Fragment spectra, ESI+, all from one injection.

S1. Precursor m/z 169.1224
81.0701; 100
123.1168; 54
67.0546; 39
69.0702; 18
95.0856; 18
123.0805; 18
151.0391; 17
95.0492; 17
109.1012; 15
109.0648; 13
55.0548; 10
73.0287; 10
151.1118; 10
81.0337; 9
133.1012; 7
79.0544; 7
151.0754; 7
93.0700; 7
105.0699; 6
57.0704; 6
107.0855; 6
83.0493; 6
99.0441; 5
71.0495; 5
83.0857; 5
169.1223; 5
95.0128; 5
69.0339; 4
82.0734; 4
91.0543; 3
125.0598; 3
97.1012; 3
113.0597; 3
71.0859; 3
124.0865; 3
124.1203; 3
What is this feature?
Ion formula C10H17O2+; adduct and structure open. Estimated probability 1.00. Retention 149 s.
Fragment ions: m/z 169.1223 C10H17O2+ precursor; m/z 151.1118 C10H15O+ (loss of H2O); m/z 133.1012 C10H13+ (loss of 2 H2O); m/z 123.1168 C9H15+ (loss of CH2O2); m/z 123.0805 C8H11O+ (loss of C2H6O); m/z 109.1012 C8H13+ (loss of C2H4O2); m/z 109.0648 C7H9O+ (loss of C3H8O); m/z 107.0855 C8H11+ (loss of C2H6O2); m/z 105.0699 C8H9+ (loss of C2H8O2); m/z 99.0441 C5H7O2+ (loss of C5H10); m/z 95.0856 C7H11+ (loss of C3H6O2); m/z 95.0492 C6H7O+ (loss of C4H10O); m/z 93.0700 C7H9+ (loss of C3H8O2); m/z 83.0857 C6H11+ (loss of C4H6O2); m/z 83.0493 C5H7O+ (loss of C5H10O); m/z 81.0701 C6H9+ (loss of C4H8O2); m/z 81.0337 C5H5O+ (loss of C5H12O); m/z 79.0544 C6H7+ (loss of C4H10O2); m/z 73.0287 C3H5O2+ (loss of C7H12); m/z 71.0495 C4H7O+ (loss of C6H10O); m/z 69.0702 C5H9+; m/z 67.0546 C5H7+; m/z 57.0704 C4H9+; m/z 55.0548 C4H7+

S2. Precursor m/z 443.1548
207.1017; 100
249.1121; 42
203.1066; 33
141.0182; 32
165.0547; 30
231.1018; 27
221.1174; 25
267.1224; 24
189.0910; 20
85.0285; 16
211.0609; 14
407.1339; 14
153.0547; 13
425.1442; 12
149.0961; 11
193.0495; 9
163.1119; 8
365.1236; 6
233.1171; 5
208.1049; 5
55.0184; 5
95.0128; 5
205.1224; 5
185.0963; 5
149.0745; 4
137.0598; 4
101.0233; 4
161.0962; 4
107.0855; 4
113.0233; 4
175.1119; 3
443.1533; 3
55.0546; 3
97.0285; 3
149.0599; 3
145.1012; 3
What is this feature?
Ion formula C20H27O11+; adduct and structure open. Estimated probability 0.99. Retention 159 s.
Fragment ions: m/z 443.1533 C20H27O11+ precursor; m/z 425.1442 C20H25O10+ (loss of H2O); m/z 407.1339 C20H23O9+ (loss of 2 H2O); m/z 365.1236 C18H21O8+ (loss of C2H6O3); m/z 267.1224 C14H19O5+; m/z 249.1121 C14H17O4+; m/z 233.1171 C14H17O3+; m/z 231.1018 C14H15O3+; m/z 221.1174 C13H17O3+; m/z 211.0609 C10H11O5+; m/z 207.1017 C12H15O3+; m/z 205.1224 C13H17O2+; m/z 203.1066 C13H15O2+; m/z 193.0495 C10H9O4+; m/z 189.0910 C12H13O2+; m/z 185.0963 C13H13O+; m/z 165.0547 C9H9O3+; m/z 163.1119 C11H15O+; m/z 153.0547 C8H9O3+; m/z 149.0961 C10H13O+; m/z 141.0182 C6H5O4+; m/z 137.0598 C8H9O2+; m/z 95.0128 C5H3O2+; m/z 85.0285 C4H5O2+; m/z 55.0184 C3H3O+

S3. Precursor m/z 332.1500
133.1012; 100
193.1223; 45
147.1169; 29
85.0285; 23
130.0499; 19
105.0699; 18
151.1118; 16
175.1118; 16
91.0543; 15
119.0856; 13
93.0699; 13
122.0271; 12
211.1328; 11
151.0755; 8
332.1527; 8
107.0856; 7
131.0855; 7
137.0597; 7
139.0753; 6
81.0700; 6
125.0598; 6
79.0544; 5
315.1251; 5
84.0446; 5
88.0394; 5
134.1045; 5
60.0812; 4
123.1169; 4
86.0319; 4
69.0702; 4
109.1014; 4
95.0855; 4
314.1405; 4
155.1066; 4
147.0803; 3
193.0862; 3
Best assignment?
Ion formula C15H26NO5S+; adduct and structure open. Estimated probability 0.99. Retention 148 s.
Fragment ions: m/z 332.1527 C15H26NO5S+ precursor; m/z 315.1251 C15H23O5S+ (loss of NH3); m/z 211.1328 C12H19O3+; m/z 193.1223 C12H17O2+; m/z 175.1118 C12H15O+; m/z 151.1118 C10H15O+; m/z 151.0755 C9H11O2+; m/z 147.1169 C11H15+; m/z 139.0753 C8H11O2+; m/z 137.0597 C8H9O2+; m/z 133.1012 C10H13+; m/z 131.0855 C10H11+; m/z 130.0499 C5H8NO3+; m/z 125.0598 C7H9O2+; m/z 123.1169 C9H15+; m/z 122.0271 C3H8NO2S+; m/z 119.0856 C9H11+; m/z 107.0856 C8H11+; m/z 105.0699 C8H9+; m/z 93.0699 C7H9+; m/z 91.0543 C7H7+; m/z 88.0394 C3H6NO2+; m/z 85.0285 C4H5O2+; m/z 84.0446 C4H6NO+; m/z 81.0700 C6H9+; m/z 79.0544 C6H7+; m/z 60.0812 C3H10N+

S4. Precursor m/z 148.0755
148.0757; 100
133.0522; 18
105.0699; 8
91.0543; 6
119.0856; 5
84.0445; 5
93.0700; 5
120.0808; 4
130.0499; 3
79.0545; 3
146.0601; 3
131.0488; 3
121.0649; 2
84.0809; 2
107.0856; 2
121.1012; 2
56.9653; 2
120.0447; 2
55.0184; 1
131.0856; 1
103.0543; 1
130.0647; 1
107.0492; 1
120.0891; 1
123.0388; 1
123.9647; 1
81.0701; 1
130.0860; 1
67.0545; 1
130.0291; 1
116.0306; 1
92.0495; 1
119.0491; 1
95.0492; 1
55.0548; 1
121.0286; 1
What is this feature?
Ion formula C9H10NO+; adduct and structure open. Estimated probability 1.00. Retention 149 s.
Fragment ions: m/z 148.0757 C9H10NO+ precursor; m/z 133.0522 C8H7NO+•; m/z 131.0488 C9H7O+ (loss of NH3); m/z 130.0647 C9H8N+ (loss of H2O); m/z 121.0649 C8H9O+ (loss of HCN); m/z 120.0808 C8H10N+ (loss of CO); m/z 120.0447 C7H6NO+ (loss of C2H4); m/z 119.0491 C8H7O+ (loss of CH3N); m/z 107.0492 C7H7O+ (loss of C2H3N); m/z 105.0699 C8H9+ (loss of HNCO); m/z 103.0543 C8H7+ (loss of CH3NO); m/z 95.0492 C6H7O+ (loss of C3H3N); m/z 93.0700 C7H9+ (loss of C2HNO); m/z 92.0495 C6H6N+ (loss of C3H4O); m/z 91.0543 C7H7+ (loss of C2H3NO); m/z 84.0445 C4H6NO+ (loss of C5H4); m/z 81.0701 C6H9+ (loss of C3HNO); m/z 79.0545 C6H7+ (loss of C3H3NO); m/z 67.0545 C5H7+ (loss of C4H3NO); m/z 55.0548 C4H7+ (loss of C5H3NO); m/z 55.0184 C3H3O+ (loss of C6H7N)

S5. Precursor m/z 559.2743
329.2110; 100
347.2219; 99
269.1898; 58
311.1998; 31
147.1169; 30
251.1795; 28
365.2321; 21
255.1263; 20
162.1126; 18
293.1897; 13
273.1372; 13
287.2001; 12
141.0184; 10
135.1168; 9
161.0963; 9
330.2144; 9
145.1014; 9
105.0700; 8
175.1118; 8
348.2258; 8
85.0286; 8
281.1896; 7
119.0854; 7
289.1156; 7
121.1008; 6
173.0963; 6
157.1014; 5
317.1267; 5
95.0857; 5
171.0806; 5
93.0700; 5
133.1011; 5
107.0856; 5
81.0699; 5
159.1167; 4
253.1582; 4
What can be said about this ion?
Likely formula C27H42O12 ([M+H]+, ion C27H43O12+). Estimated probability 0.94. Retention 151 s.
Fragment ions: m/z 365.2321 C21H33O5+; m/z 347.2219 C21H31O4+; m/z 329.2110 C21H29O3+; m/z 293.1897 C21H25O+; m/z 287.2001 C19H27O2+; m/z 281.1896 C20H25O+; m/z 269.1898 C19H25O+; m/z 253.1582 C18H21O+; m/z 251.1795 C19H23+; m/z 175.1118 C12H15O+; m/z 173.0963 C12H13O+; m/z 171.0806 C12H11O+; m/z 161.0963 C11H13O+; m/z 159.1167 C12H15+; m/z 157.1014 C12H13+; m/z 147.1169 C11H15+; m/z 145.1014 C11H13+; m/z 141.0184 C6H5O4+; m/z 135.1168 C10H15+; m/z 133.1011 C10H13+; m/z 121.1008 C9H13+; m/z 119.0854 C9H11+; m/z 107.0856 C8H11+; m/z 105.0700 C8H9+; m/z 95.0857 C7H11+; m/z 93.0700 C7H9+; m/z 85.0286 C4H5O2+; m/z 81.0699 C6H9+

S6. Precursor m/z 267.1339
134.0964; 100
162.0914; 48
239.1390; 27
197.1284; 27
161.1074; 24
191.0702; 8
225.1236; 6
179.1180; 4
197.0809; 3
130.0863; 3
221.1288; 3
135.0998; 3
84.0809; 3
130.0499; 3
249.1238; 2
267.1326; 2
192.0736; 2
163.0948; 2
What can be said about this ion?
Likely formula C13H18N2O4 ([M+H]+, ion C13H19N2O4+). Likely class: Carboxylic acids and derivatives. Estimated probability 0.91. Retention 149 s.
Chance of each structure for C13H18N2O4 [M+H]+: CC(=O)NC(CCCCn1cccc1C=O)C(=O)O (in silico), p=0.19; none of these, p=0.81
Fragment ions: m/z 267.1326 C13H19N2O4+ precursor; m/z 239.1390 C12H19N2O3+ (loss of CO); m/z 225.1236 C11H17N2O3+ (loss of C2H2O); m/z 197.1284 C10H17N2O2+ (loss of C3H2O2); m/z 191.0702 C11H11O3+ (loss of C2H8N2O); m/z 179.1180 C10H15N2O+ (loss of C3H4O3); m/z 162.0914 C10H12NO+; m/z 161.1074 C10H13N2+; m/z 134.0964 C9H12N+

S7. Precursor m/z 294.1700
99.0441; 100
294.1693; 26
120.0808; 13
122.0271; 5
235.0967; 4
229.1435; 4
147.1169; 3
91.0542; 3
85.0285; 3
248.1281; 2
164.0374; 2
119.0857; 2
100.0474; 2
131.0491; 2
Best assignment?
Ion formula C16H24NO4+; adduct and structure open. Estimated probability 1.00. Retention 152 s.
Fragment ions: m/z 294.1693 C16H24NO4+ precursor; m/z 235.0967 C13H15O4+ (loss of C3H9N); m/z 229.1435 C12H21O4+ (loss of C4H3N); m/z 120.0808 C8H10N+; m/z 99.0441 C5H7O2+

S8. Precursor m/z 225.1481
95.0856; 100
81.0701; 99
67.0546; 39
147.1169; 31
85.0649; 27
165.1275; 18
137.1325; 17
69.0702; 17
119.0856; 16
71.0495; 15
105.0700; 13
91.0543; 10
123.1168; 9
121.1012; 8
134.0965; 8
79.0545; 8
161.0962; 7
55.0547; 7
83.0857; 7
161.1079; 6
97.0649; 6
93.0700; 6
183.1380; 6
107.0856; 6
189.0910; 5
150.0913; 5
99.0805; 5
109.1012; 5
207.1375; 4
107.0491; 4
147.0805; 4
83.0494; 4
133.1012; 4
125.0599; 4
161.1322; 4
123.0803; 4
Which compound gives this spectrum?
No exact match. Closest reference: Jasmonic acid, CCC=CCC1C(=O)CCC1CC(=O)O ([M+H]+ 211.1329), shifted by +14.0157 (+CH2). Ion C13H21O3+, neutral C13H20O3. The formula is firmer than the structure. Retention 150 s.
Fragment ions: m/z 165.1275 C11H17O+ (loss of C2H4O2); m/z 161.1322 C12H17+ (loss of CH2O2 + H2O); m/z 147.1169 C11H15+ (loss of C2H6O3); m/z 137.1325 C10H17+ (loss of C3H4O3); m/z 133.1012 C10H13+ (loss of C3H8O3); m/z 123.1168 C9H15+; m/z 123.0803 C8H11O+; m/z 121.1012 C9H13+; m/z 119.0856 C9H11+; m/z 109.1012 C8H13+; m/z 107.0856 C8H11+; m/z 107.0491 C7H7O+; m/z 105.0700 C8H9+; m/z 99.0805 C6H11O+; m/z 97.0649 C6H9O+; m/z 95.0856 C7H11+; m/z 93.0700 C7H9+; m/z 91.0543 C7H7+; m/z 85.0649 C5H9O+; m/z 83.0857 C6H11+; m/z 83.0494 C5H7O+; m/z 81.0701 C6H9+; m/z 79.0545 C6H7+; m/z 71.0495 C4H7O+; m/z 69.0702 C5H9+; m/z 67.0546 C5H7+; m/z 55.0547 C4H7+

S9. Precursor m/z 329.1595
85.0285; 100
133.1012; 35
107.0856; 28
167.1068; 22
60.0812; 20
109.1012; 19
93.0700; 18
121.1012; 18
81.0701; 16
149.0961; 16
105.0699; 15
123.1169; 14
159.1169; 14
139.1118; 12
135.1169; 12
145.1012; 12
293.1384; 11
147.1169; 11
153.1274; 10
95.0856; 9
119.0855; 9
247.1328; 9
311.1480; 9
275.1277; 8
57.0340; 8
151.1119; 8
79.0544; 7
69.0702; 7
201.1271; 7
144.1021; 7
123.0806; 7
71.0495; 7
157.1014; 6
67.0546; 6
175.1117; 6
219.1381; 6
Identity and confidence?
Ion formula C16H25O7+; adduct and structure open. Estimated probability 0.98. Retention 148 s.
Fragment ions: m/z 311.1480 C16H23O6+ (loss of H2O); m/z 293.1384 C16H21O5+ (loss of 2 H2O); m/z 275.1277 C16H19O4+ (loss of 3 H2O); m/z 247.1328 C15H19O3+ (loss of CH6O4); m/z 219.1381 C14H19O2+; m/z 201.1271 C14H17O+; m/z 175.1117 C12H15O+; m/z 167.1068 C10H15O2+; m/z 159.1169 C12H15+; m/z 157.1014 C12H13+; m/z 153.1274 C10H17O+; m/z 151.1119 C10H15O+; m/z 149.0961 C10H13O+; m/z 147.1169 C11H15+; m/z 145.1012 C11H13+; m/z 139.1118 C9H15O+; m/z 135.1169 C10H15+; m/z 133.1012 C10H13+; m/z 123.1169 C9H15+; m/z 123.0806 C8H11O+; m/z 121.1012 C9H13+; m/z 119.0855 C9H11+; m/z 109.1012 C8H13+; m/z 107.0856 C8H11+; m/z 105.0699 C8H9+; m/z 95.0856 C7H11+; m/z 93.0700 C7H9+; m/z 85.0285 C4H5O2+; m/z 81.0701 C6H9+; m/z 79.0544 C6H7+; m/z 71.0495 C4H7O+; m/z 69.0702 C5H9+; m/z 67.0546 C5H7+; m/z 57.0340 C3H5O+

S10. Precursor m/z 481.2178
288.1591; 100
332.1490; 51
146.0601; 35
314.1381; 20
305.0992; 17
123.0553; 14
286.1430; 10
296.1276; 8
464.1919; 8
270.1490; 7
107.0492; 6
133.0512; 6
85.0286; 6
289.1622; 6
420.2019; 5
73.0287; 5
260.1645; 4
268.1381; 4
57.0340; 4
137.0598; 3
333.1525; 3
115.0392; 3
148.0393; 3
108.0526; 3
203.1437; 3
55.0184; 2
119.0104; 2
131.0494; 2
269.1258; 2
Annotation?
Unknown. Retention 157 s.

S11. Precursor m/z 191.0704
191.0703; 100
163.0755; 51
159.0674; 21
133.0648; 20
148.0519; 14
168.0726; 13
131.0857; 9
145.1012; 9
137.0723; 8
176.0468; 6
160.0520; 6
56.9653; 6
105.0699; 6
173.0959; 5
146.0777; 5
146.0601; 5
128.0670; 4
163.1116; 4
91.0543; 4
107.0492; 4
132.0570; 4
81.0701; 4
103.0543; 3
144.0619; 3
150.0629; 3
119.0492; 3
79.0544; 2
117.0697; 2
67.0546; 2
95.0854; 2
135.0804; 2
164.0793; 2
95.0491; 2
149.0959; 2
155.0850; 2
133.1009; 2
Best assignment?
Ion formula C11H11O3+; adduct and structure open. Estimated probability 0.99. Retention 152 s.
Chance of each structure: 3,4-Dimethoxycinnamic acid, COc1ccc(C=CC(=O)O)cc1OC as [M+H-H2O]+, p=0.10; 7-methoxy-3-methyl-1-benzofuran-5-carbaldehyde, COc1cc(C=O)cc2c(C)coc12 as [M+H]+, p=0.05; 4-hydroxy-3,6-dimethyl-1-benzofuran-2-carbaldehyde, Cc1cc(O)c2c(C)c(C=O)oc2c1 as [M+H]+, p=0.05; 5-methoxy-6-methyl-1-benzofuran-3-carbaldehyde, COc1cc2c(C=O)coc2cc1C as [M+H]+, p=0.03; none of these, p=0.77
Fragment ions: m/z 191.0703 C11H11O3+ precursor; m/z 176.0468 C10H8O3+•; m/z 163.0755 C10H11O2+ (loss of CO); m/z 160.0520 C10H8O2+•; m/z 148.0519 C9H8O2+•; m/z 135.0804 C9H11O+ (loss of C2O2); m/z 133.0648 C9H9O+ (loss of C2H2O2); m/z 119.0492 C8H7O+ (loss of C3H4O2); m/z 117.0697 C9H9+ (loss of C2H2O3); m/z 107.0492 C7H7O+ (loss of C4H4O2); m/z 105.0699 C8H9+ (loss of C3H2O3); m/z 103.0543 C8H7+ (loss of C3H4O3); m/z 95.0491 C6H7O+ (loss of C5H4O2); m/z 91.0543 C7H7+; m/z 79.0544 C6H7+; m/z 67.0546 C5H7+

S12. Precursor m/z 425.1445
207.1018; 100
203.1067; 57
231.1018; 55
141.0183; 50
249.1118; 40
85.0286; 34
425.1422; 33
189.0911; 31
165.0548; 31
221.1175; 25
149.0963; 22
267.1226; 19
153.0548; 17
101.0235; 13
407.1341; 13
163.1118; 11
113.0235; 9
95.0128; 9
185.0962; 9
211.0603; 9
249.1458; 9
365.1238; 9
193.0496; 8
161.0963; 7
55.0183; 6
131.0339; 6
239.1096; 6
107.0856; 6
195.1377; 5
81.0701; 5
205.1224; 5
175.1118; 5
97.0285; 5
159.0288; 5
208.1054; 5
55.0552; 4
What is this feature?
Ion formula C20H25O10+; adduct and structure open. Estimated probability 0.98. Retention 159 s.
Fragment ions: m/z 425.1422 C20H25O10+ precursor; m/z 407.1341 C20H23O9+ (loss of H2O); m/z 365.1238 C18H21O8+ (loss of C2H4O2); m/z 267.1226 C14H19O5+; m/z 249.1118 C14H17O4+; m/z 231.1018 C14H15O3+; m/z 221.1175 C13H17O3+; m/z 211.0603 C10H11O5+; m/z 207.1018 C12H15O3+; m/z 205.1224 C13H17O2+; m/z 203.1067 C13H15O2+; m/z 195.1377 C12H19O2+; m/z 193.0496 C10H9O4+; m/z 189.0911 C12H13O2+; m/z 185.0962 C13H13O+; m/z 175.1118 C12H15O+; m/z 165.0548 C9H9O3+; m/z 163.1118 C11H15O+; m/z 161.0963 C11H13O+; m/z 159.0288 C6H7O5+; m/z 153.0548 C8H9O3+; m/z 149.0963 C10H13O+; m/z 141.0183 C6H5O4+; m/z 131.0339 C5H7O4+; m/z 113.0235 C5H5O3+; m/z 107.0856 C8H11+; m/z 101.0235 C4H5O3+; m/z 97.0285 C5H5O2+; m/z 95.0128 C5H3O2+; m/z 85.0286 C4H5O2+; m/z 81.0701 C6H9+; m/z 55.0552 C4H7+; m/z 55.0183 C3H3O+

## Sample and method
Organism or sample type: Homo sapiens
Acquired on: Q Exactive
Preparation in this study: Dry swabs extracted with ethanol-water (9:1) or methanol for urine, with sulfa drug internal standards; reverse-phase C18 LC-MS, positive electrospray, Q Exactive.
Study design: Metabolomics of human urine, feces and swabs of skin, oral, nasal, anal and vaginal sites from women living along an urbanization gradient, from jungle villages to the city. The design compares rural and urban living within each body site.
Sample metadata: material: urine; clinical group: healthy; extract: methanol; method: C18 positive ESI, Q Exactive
Dataset: Amerindians UrbanizationGradient
